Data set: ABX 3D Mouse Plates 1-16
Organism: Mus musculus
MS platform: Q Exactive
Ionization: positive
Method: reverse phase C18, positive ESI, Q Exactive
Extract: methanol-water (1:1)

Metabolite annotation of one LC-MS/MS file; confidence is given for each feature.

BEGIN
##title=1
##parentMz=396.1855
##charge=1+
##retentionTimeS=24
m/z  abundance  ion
60.0447  0.04  C2H6NO+
70.0656  0.22  C4H8N+
72.0811  0.05  C4H10N+
84.0811  0.18  C5H10N+
86.0969  0.05  C5H12N+
110.0714  0.24  C5H8N3+
129.1024  0.24  C6H13N2O+
130.0501  0.03  C5H8NO3+
136.0619  0.15  C5H6N5+
155.0431  0.12  C4H8N2NaO3+
165.1004  0.05  C7H14N2NaO+
166.0852  0.04
211.1046  0.04  C5H15N4O5+
220.8201  0.03
226.0803  0.59  C7H13N3NaO4+
230.8909  0.03
396.1862  1.00  C15H27N5NaO6+ (precursor)
END
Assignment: Ion C15H27N5NaO6+, likely [M+Na]+ of C15H27N5O6; structure open. (p = 0.97)

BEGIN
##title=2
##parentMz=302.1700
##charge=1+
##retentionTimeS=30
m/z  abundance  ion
60.0449  0.04
70.0655  1.00  C4H8N+
72.0811  0.32  C4H10N+
74.0603  0.06  C3H8NO+
84.0446  0.07  C4H6NO+
84.0809  0.20  C5H10N+
86.0966  0.24  C5H12N+
110.0715  0.24  C5H8N3+
120.0809  0.03
129.1024  0.18  C6H13N2O+
130.0502  0.02
130.0868  0.02
147.1133  0.03
154.9418  0.02
157.0977  0.25  C7H13N2O2+
159.1145  0.02
170.0606  0.13  C11H8NO+
172.9524  0.13
185.0921  0.22  C8H13N2O3+
201.1240  0.09  C9H17N2O3+
202.1081  0.03
205.1187  0.03
215.1398  0.22  C10H19N2O3+ loss of C3H5NO2
222.0437  0.05
240.0542  0.02
256.9897  0.03
302.1711  0.08  C13H24N3O5+ (precursor)
END
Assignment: Ion C13H24N3O5+, likely [M+H]+ of C13H23N3O5; structure open. (p = 0.98)

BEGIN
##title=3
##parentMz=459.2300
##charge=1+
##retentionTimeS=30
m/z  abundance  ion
70.0655  0.73  C4H8N+
72.0811  0.36  C4H10N+
73.0372  0.06
74.0604  0.09  C3H8NO+
84.0449  0.09  C4H6NO+
84.0809  0.43  C5H10N+
86.0967  0.42  C5H12N+
110.0714  0.26  C5H8N3+
116.0700  0.07  C5H10NO2+
120.0811  0.06  C8H10N+
125.1311  0.06
129.1022  0.96  C6H13N2O+
130.0871  0.09  C6H12NO2+
138.0526  0.12  C5H9NNaO2+
147.0766  0.07  C5H11N2O3+
156.0765  0.08  C6H10N3O2+
169.0564  0.06
225.1212  0.43  C9H18N2NaO3+
322.1742  1.00  C14H25N3NaO4+
384.7775  0.07
459.2361  0.48  C20H32N6NaO5+ (precursor)
END
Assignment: Ion C20H32N6NaO5+, likely [M+Na]+ of C20H32N6O5; structure open. (p = 0.91).
Structure candidates for C20H32N6O5 [M+Na]+, most likely first: CCC(C)C(N)C(=O)NC(C)C(=O)N1CCCC1C(=O)NC(Cc1cnc[nH]1)C(=O)O (in silico) 0.05; CCC(C)C(NC(=O)C(C)N)C(=O)N1CCCC1C(=O)NC(Cc1cnc[nH]1)C(=O)O (in silico) 0.05; CC(C)CC(NC(=O)C(C)N)C(=O)N1CCCC1C(=O)NC(Cc1cnc[nH]1)C(=O)O (in silico) 0.04; not listed 0.86
